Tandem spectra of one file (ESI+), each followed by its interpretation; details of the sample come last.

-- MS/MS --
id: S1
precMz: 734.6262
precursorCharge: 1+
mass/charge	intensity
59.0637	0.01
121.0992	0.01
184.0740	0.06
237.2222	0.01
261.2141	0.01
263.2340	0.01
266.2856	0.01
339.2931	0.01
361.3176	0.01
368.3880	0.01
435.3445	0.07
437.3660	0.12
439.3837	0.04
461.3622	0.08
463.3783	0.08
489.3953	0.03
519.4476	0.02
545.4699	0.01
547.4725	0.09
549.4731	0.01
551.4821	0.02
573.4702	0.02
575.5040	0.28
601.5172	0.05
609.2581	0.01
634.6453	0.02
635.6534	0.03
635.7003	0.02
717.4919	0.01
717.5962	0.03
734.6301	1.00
triacylglycerol; TG 42:3; C45H80O6; [M+NH4]+. Only the total of carbons and double bonds is known. RT = 9.1 min.
Annotated peaks: 734.6301: C45H84NO6+ precursor; 601.5172: C39H69O4+; 575.5040: C37H67O4+; 547.4725: C35H63O4+; 489.3953: C31H53O4+; 463.3783: C29H51O4+; 461.3622: C29H49O4+; 437.3660: C27H49O4+

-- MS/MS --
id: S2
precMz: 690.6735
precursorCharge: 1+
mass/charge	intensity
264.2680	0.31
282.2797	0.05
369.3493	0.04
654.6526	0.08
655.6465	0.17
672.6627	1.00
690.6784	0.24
ceramide; Cer 18:1;O2/27:1; C45H87NO3; [M+H]+. Double-bond positions are not determined. RT = 9.5 min.
Annotated peaks: 690.6784: C45H88NO3+ precursor; 672.6627: C45H86NO2+ (loss of H2O); 654.6526: C45H84NO+ (loss of 2 H2O); 282.2797: C18H36NO+; 264.2680: C18H34N+

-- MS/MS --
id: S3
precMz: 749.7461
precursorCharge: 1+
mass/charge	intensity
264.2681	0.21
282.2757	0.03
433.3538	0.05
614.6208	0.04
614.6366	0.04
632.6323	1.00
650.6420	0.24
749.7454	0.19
Lipid Cer 48:2;O2 (C48H93NO3, [M+NH4]+); chains and positions are not fixed. (p = 0.91). RT = 9.0 min.
Annotated peaks: 749.7454: C48H97N2O3+ precursor; 650.6420: C42H84NO3+ (loss of C6H13N); 632.6323: C42H82NO2+; 264.2681: C18H34N+

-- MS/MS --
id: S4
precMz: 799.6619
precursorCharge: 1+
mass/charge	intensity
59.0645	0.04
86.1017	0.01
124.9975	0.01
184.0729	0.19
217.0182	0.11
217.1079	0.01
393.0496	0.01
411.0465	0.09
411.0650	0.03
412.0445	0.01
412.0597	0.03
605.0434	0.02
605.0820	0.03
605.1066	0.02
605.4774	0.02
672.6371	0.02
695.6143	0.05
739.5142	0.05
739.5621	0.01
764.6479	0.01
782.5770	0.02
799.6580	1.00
[M+H]+ of SM 41:2;O2, C46H91N2O6P (rule-based lipid annotation). RT = 9.0 min.
Annotated peaks: 184.0729: C5H15NO4P+

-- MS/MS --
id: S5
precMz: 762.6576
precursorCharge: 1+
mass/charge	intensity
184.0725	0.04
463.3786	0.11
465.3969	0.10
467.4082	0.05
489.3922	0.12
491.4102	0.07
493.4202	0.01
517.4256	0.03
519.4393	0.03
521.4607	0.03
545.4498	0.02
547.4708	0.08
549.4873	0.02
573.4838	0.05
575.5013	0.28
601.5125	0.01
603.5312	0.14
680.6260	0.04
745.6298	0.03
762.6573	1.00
Level 3: TG 44:3 | C47H84O6 | [M+NH4]+. Only the total of carbons and double bonds is known. RT = 9.4 min.
Annotated peaks: 762.6573: C47H88NO6+ precursor; 575.5013: C37H67O4+; 549.4873: C35H65O4+; 547.4708: C35H63O4+; 521.4607: C33H61O4+; 519.4393: C33H59O4+; 517.4256: C33H57O4+; 491.4102: C31H55O4+; 489.3922: C31H53O4+; 467.4082: C29H55O4+; 465.3969: C29H53O4+; 463.3786: C29H51O4+

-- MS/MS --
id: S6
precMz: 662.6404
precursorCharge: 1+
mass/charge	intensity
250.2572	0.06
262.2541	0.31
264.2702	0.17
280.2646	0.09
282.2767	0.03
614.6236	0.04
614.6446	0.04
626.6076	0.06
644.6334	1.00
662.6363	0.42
Ion C43H84NO3+, likely [M+H]+ of C43H83NO3; structure open. (p = 0.97). RT = 8.9 min.
Annotated peaks: 644.6334: C43H82NO2+ (loss of H2O); 614.6236: C42H80NO+ (loss of CH4O2); 280.2646: C18H34NO+; 264.2702: C18H34N+; 262.2541: C18H32N+

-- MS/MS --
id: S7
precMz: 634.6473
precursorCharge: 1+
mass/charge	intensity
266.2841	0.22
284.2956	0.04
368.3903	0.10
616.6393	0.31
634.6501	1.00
The ion is C42H84NO2+. (p = 1.00). RT = 9.1 min.
Annotated peaks: 634.6501: C42H84NO2+ precursor; 616.6393: C42H82NO+ (loss of H2O); 368.3903: C24H50NO+; 284.2956: C18H38NO+; 266.2841: C18H36N+

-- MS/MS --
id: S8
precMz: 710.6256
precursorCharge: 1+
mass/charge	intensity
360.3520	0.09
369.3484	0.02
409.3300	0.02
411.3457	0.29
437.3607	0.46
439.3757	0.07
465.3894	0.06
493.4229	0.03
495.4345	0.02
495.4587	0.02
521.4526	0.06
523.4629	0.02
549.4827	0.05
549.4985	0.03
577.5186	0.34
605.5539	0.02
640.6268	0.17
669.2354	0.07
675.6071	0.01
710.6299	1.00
The ion is C43H84NO6+. Class: Glycerolipids. (p = 1.00). RT = 9.3 min.
Annotated peaks: 710.6299: C43H84NO6+ precursor; 640.6268: C40H82NO4+ (loss of C3H2O2); 577.5186: C37H69O4+; 493.4229: C31H57O4+; 437.3607: C27H49O4+; 411.3457: C25H47O4+

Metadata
Organism: Homo sapiens
Run details: clinical group: stopped therapy within 6 months due to arthralgia; time: baseline; method: positive mode; material: serum; treatment: before aromatase inhibitor therapy
Study: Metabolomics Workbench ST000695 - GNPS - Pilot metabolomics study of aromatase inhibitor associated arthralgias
